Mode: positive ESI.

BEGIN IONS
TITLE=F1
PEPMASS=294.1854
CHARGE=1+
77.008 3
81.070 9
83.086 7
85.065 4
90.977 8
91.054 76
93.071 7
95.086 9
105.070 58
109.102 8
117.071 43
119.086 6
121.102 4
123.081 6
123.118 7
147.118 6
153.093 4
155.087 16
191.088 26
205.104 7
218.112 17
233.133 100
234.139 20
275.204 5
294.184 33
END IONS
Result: Composition C20H24NO+; not identified further. Likely class: Dibenzocycloheptenes. Estimated probability 1.00. It comes off at 234 s.
Annotated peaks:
  81.070 = C6H9+
  83.086 = C6H11+
  85.065 = C5H9O+
  91.054 = C7H7+
  93.071 = C7H9+
  95.086 = C7H11+ (loss of C13H13NO)
  105.070 = C8H9+ (loss of C12H15NO)
  109.102 = C8H13+ (loss of C12H11NO)
  119.086 = C9H11+ (loss of C11H13NO)
  121.102 = C9H13+ (loss of C11H11NO)
  123.081 = C8H11O+ (loss of C12H13N)
  233.133 = C18H17+ (loss of C2H7NO)
  294.184 = precursor

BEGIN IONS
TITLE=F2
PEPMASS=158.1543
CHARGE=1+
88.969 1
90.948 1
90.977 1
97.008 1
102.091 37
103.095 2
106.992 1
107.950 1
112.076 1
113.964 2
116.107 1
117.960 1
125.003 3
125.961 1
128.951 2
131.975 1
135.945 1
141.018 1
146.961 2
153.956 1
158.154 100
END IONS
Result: Likely formula C9H19NO ([M+H]+, ion C9H20NO+). Estimated probability 0.97. It comes off at 239 s.
Annotated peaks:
  102.091 = C5H12NO+ (loss of C4H8)
  158.154 = precursor

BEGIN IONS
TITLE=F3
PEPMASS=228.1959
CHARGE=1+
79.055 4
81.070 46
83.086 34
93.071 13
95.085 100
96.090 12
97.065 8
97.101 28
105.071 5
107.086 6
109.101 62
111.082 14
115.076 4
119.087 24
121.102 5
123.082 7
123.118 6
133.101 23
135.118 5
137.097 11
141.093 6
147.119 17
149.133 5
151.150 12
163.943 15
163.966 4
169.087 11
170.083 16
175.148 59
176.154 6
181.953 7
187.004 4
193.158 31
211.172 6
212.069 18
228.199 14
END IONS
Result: Composition C13H26NO2+; not identified further. Likely class: Fatty Acyls. Estimated probability 1.00. It comes off at 241 s.
Annotated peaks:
  79.055 = C6H7+ (loss of C7H19NO2)
  81.070 = C6H9+ (loss of C7H17NO2)
  83.086 = C6H11+ (loss of C7H15NO2)
  93.071 = C7H9+ (loss of C6H17NO2)
  95.085 = C7H11+ (loss of C6H15NO2)
  97.065 = C6H9O+ (loss of C7H17NO)
  97.101 = C7H13+ (loss of C6H13NO2)
  105.071 = C8H9+ (loss of C5H17NO2)
  107.086 = C8H11+ (loss of C5H15NO2)
  109.101 = C8H13+ (loss of C5H13NO2)
  121.102 = C9H13+ (loss of C4H13NO2)
  123.082 = C8H11O+ (loss of C5H15NO)
  133.101 = C10H13+ (loss of C3H13NO2)
  135.118 = C10H15+ (loss of C3H11NO2)
  149.133 = C11H17+ (loss of C2H9NO2)
  175.148 = C13H19+ (loss of 2 H2O + NH3)
  193.158 = C13H21O+ (loss of H2O + NH3)

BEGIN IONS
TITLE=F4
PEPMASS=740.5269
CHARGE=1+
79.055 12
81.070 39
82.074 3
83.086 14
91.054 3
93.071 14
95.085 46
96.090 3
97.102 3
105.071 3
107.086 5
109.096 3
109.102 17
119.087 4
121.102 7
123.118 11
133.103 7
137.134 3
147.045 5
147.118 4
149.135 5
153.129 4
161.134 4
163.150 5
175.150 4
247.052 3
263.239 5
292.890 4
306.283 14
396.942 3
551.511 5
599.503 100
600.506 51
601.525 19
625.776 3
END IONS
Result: [M+H]+ of PE 36:4, C41H74NO8P (rule-based lipid annotation). It comes off at 247 s.
Annotated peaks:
  79.055 = C6H7+
  81.070 = C6H9+
  83.086 = C6H11+
  93.071 = C7H9+
  95.085 = C7H11+
  107.086 = C8H11+
  109.102 = C8H13+
  121.102 = C9H13+
  123.118 = C9H15+
  147.045 = C9H7O2+
  599.503 = C39H67O4+ (loss of C2H8NO4P)

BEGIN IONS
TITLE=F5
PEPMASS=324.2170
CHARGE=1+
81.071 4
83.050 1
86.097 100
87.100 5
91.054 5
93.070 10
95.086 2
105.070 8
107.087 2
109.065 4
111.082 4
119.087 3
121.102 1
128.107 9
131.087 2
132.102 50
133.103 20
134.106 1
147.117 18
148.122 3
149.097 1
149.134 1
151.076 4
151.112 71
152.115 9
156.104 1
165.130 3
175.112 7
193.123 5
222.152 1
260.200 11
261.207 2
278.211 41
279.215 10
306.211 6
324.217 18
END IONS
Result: Neutral formula C18H29NO4 ([M+H]+); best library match JA-L-Ile, SMILES CCC=CCC1C(=O)CCC1CC(=O)NC(C(=O)O)C(C)CC. Stereochemistry is not determined. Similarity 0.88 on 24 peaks. It comes off at 248 s.
Annotated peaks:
  81.071 = C6H9+
  83.050 = C5H7O+
  86.097 = C5H12N+
  91.054 = C7H7+
  93.070 = C7H9+
  95.086 = C7H11+
  105.070 = C8H9+
  109.065 = C7H9O+
  128.107 = C7H14NO+ (loss of C11H16O3)
  132.102 = C6H14NO2+ (loss of C12H16O2)
  147.117 = C11H15+ (loss of C7H15NO4)
  149.097 = C10H13O+ (loss of C8H17NO3)
  151.076 = C9H11O2+ (loss of C9H19NO2)
  151.112 = C10H15O+ (loss of C8H15NO3)
  175.112 = C12H15O+ (loss of C6H15NO3)
  193.123 = C12H17O2+ (loss of C6H13NO2)
  260.200 = C17H26NO+ (loss of CH2O2 + H2O)
  278.211 = C17H28NO2+ (loss of CH2O2)
  324.217 = precursor

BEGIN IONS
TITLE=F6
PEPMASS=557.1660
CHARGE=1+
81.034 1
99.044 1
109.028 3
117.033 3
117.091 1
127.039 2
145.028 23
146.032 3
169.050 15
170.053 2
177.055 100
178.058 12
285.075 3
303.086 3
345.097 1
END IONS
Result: Composition C28H29O12+; not identified further. Likely class: Cinnamic acids and derivatives. Estimated probability 0.91. It comes off at 250 s.
Annotated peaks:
  145.028 = C9H5O2+
  169.050 = C8H9O4+
  177.055 = C10H9O3+

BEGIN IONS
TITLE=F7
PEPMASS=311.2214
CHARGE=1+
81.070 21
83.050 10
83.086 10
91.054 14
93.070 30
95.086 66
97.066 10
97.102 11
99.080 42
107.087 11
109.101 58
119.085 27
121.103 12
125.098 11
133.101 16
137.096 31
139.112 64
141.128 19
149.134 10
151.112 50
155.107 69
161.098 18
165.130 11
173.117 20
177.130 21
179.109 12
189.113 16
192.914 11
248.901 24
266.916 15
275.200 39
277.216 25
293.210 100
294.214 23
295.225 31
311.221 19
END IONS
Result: Composition C18H31O4+; not identified further. Estimated probability 1.00. It comes off at 251 s.
Annotated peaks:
  81.070 = C6H9+
  83.050 = C5H7O+
  83.086 = C6H11+
  91.054 = C7H7+
  93.070 = C7H9+
  95.086 = C7H11+
  97.066 = C6H9O+
  97.102 = C7H13+
  99.080 = C6H11O+
  109.101 = C8H13+
  119.085 = C9H11+ (loss of C9H20O4)
  133.101 = C10H13+ (loss of C8H18O4)
  137.096 = C9H13O+ (loss of C9H18O3)
  139.112 = C9H15O+ (loss of C9H16O3)
  141.128 = C9H17O+ (loss of C9H14O3)
  151.112 = C10H15O+ (loss of C8H16O3)
  155.107 = C9H15O2+ (loss of C9H16O2)
  173.117 = C9H17O3+ (loss of C9H14O)
  189.113 = C9H17O4+ (loss of C9H14)
  275.200 = C18H27O2+ (loss of 2 H2O)
  293.210 = C18H29O3+ (loss of H2O)
  311.221 = precursor

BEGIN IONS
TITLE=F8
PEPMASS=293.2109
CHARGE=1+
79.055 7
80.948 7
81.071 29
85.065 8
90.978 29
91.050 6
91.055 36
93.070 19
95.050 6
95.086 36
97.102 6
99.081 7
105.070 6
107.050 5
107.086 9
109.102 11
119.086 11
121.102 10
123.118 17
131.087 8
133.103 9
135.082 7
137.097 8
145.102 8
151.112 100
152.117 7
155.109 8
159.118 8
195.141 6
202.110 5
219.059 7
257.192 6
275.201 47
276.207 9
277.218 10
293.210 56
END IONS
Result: Composition C18H29O3+; not identified further. Estimated probability 1.00. It comes off at 252 s.
Annotated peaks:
  79.055 = C6H7+
  81.071 = C6H9+
  85.065 = C5H9O+
  91.055 = C7H7+
  93.070 = C7H9+
  95.050 = C6H7O+ (loss of C12H22O2)
  95.086 = C7H11+ (loss of C11H18O3)
  99.081 = C6H11O+ (loss of C12H18O2)
  105.070 = C8H9+ (loss of C10H20O3)
  107.050 = C7H7O+ (loss of C11H22O2)
  107.086 = C8H11+ (loss of C10H18O3)
  109.102 = C8H13+ (loss of C10H16O3)
  119.086 = C9H11+ (loss of C9H18O3)
  121.102 = C9H13+ (loss of C9H16O3)
  123.118 = C9H15+ (loss of C9H14O3)
  151.112 = C10H15O+ (loss of C8H14O2)
  275.201 = C18H27O2+ (loss of H2O)
  293.210 = precursor

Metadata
Organism: Zea mays
Instrument: Q-Exactive
Preparation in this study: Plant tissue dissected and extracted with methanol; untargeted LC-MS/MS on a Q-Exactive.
Treatment: untreated control
Material: corn plant tissue
Extract: methanol
Title: Corn-Bacillus Interaction V
